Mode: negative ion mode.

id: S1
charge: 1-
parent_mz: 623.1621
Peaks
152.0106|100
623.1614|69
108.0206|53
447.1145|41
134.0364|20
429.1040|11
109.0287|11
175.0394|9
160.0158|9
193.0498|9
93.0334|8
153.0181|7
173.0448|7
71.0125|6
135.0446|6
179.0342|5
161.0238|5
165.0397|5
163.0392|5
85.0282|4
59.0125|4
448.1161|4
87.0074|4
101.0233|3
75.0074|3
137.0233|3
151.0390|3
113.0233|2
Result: Likely formula C28H32O16 ([M-H]-, ion C28H31O16-). Energy setting: 27.5.
Annotated peaks: 109.0287: C6H5O2- | 134.0364: C8H6O2-• | 135.0446: C8H7O2- | 152.0106: C7H4O4-• | 161.0238: C9H5O3- | 163.0392: C9H7O3- | 165.0397: C5H9O6- | 173.0448: C7H9O5- | 175.0394: C10H7O3- | 179.0342: C9H7O4- | 193.0498: C10H9O4- | 429.1040: C18H21O12- | 447.1145: C18H23O13- | 623.1614: C28H31O16- precursor

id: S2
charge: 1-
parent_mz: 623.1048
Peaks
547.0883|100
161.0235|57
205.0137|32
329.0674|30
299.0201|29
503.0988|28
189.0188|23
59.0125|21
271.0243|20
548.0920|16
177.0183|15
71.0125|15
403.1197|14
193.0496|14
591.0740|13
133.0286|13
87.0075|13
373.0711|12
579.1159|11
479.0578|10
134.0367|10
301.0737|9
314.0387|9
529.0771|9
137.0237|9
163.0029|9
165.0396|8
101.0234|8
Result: Likely formula C30H24O15 ([M-H]-, ion C30H23O15-). Energy setting: 27.5.
Annotated peaks: 133.0286: C8H5O2- | 137.0237: C7H5O3- | 161.0235: C9H5O3- | 165.0396: C5H9O6- | 177.0183: C9H5O4- | 329.0674: C17H13O7- | 373.0711: C22H13O6- | 403.1197: C24H19O6- | 503.0988: C27H19O10- | 529.0771: C28H17O11- (loss of C2H6O4) | 547.0883: C28H19O12- (loss of C2H4O3) | 579.1159: C29H23O13- (loss of CO2)

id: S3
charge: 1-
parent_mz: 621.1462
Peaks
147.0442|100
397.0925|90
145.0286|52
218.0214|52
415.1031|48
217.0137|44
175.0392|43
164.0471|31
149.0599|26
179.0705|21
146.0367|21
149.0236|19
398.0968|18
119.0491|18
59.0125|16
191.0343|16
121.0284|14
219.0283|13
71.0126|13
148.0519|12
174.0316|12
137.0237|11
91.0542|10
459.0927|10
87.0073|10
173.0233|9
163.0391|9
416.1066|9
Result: Likely formula C28H30O16 ([M-H]-, ion C28H29O16-). Energy setting: 27.5.
Annotated peaks: 137.0237: C7H5O3- | 145.0286: C9H5O2- | 146.0367: C9H6O2-• | 147.0442: C9H7O2- | 149.0236: C8H5O3- | 149.0599: C9H9O2- | 163.0391: C9H7O3- | 164.0471: C9H8O3-• | 174.0316: C10H6O3-• | 175.0392: C10H7O3- | 179.0705: C10H11O3- | 191.0343: C10H7O4- | 218.0214: C11H6O5-• | 397.0925: C21H17O8- | 415.1031: C21H19O9- | 459.0927: C22H19O11-

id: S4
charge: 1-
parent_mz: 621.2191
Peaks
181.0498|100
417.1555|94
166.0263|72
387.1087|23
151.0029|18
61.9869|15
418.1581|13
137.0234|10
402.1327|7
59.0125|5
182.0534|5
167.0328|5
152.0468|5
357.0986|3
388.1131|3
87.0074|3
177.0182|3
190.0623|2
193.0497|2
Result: Composition C30H37O14-; not identified further. Likely class: Lignan glycosides. Energy setting: 27.5.
Annotated peaks: 137.0234: C7H5O3- | 166.0263: C8H6O4-• | 181.0498: C9H9O4- | 387.1087: C20H19O8- | 417.1555: C22H25O8-

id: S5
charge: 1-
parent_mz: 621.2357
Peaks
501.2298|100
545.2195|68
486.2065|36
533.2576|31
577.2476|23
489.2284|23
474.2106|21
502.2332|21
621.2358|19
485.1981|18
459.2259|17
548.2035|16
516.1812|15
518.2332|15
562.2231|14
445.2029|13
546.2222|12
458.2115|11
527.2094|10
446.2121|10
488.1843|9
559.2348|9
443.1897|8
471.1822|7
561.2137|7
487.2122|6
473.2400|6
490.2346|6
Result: Likely formula C35H34N4O7 ([M-H]-, ion C35H33N4O7-). Energy setting: 27.5.
Annotated peaks: 445.2029: C29H25N4O- | 446.2121: C31H28NO2- | 458.2115: C32H28NO2- | 486.2065: C33H28NO3- | 516.1812: C33H26NO5- | 518.2332: C34H32NO4- | 527.2094: C33H27N4O3- (loss of C2H6O4) | 533.2576: C33H33N4O3- (loss of C2O4) | 545.2195: C33H29N4O4- (loss of C2H4O3) | 559.2348: C34H31N4O4- (loss of CH2O3) | 561.2137: C33H29N4O5- (loss of C2H4O2) | 577.2476: C34H33N4O5- (loss of CO2) | 621.2358: C35H33N4O7- precursor

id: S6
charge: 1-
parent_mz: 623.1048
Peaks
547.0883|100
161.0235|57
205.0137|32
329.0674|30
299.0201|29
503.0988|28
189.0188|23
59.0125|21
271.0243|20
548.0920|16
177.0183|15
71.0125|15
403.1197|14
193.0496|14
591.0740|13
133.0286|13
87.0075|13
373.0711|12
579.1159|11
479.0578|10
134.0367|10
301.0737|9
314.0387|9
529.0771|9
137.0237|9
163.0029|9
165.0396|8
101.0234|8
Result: Likely formula C30H24O15 ([M-H]-, ion C30H23O15-). Energy setting: 27.5.
Annotated peaks: 133.0286: C8H5O2- | 137.0237: C7H5O3- | 161.0235: C9H5O3- | 165.0396: C5H9O6- | 177.0183: C9H5O4- | 329.0674: C17H13O7- | 373.0711: C22H13O6- | 403.1197: C24H19O6- | 503.0988: C27H19O10- | 529.0771: C28H17O11- (loss of C2H6O4) | 547.0883: C28H19O12- (loss of C2H4O3) | 579.1159: C29H23O13- (loss of CO2)

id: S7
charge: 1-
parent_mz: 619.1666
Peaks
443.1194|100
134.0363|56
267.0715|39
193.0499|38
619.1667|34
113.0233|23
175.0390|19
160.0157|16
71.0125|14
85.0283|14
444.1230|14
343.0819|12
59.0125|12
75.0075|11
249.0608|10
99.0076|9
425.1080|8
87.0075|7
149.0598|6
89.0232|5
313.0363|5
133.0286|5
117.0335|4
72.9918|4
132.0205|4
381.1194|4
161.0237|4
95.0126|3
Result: Likely formula C29H32O15 ([M-H]-, ion C29H31O15-). Likely class: Organooxygen compounds. Energy setting: 27.5.
Annotated peaks: 133.0286: C8H5O2- | 134.0363: C8H6O2-• | 149.0598: C9H9O2- | 175.0390: C10H7O3- | 193.0499: C10H9O4- | 249.0608: C9H13O8- | 267.0715: C9H15O9- | 313.0363: C16H9O7- | 343.0819: C18H15O7- | 381.1194: C18H21O9- | 425.1080: C19H21O11- | 443.1194: C19H23O12- | 619.1667: C29H31O15- precursor

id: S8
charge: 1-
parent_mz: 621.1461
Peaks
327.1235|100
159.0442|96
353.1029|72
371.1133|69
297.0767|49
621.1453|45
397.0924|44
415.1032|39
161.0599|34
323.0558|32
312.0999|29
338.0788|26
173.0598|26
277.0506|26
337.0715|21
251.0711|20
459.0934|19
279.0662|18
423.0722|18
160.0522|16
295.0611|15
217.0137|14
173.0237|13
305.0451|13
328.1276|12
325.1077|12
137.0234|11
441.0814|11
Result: Likely formula C28H30O16 ([M-H]-, ion C28H29O16-). Energy setting: 27.5.
Annotated peaks: 137.0234: C7H5O3- | 159.0442: C10H7O2- | 160.0522: C10H8O2-• | 161.0599: C10H9O2- | 173.0598: C11H9O2- | 251.0711: C16H11O3- | 277.0506: C17H9O4- | 279.0662: C17H11O4- | 295.0611: C17H11O5- | 297.0767: C17H13O5- | 312.0999: C18H16O5-• | 323.0558: C18H11O6- | 325.1077: C19H17O5- | 327.1235: C19H19O5- | 337.0715: C19H13O6- | 338.0788: C19H14O6-• | 353.1029: C20H17O6- | 371.1133: C20H19O7- | 397.0924: C21H17O8- | 415.1032: C21H19O9- | 423.0722: C22H15O9- | 441.0814: C22H17O10- | 459.0934: C22H19O11- | 621.1453: C28H29O16- precursor
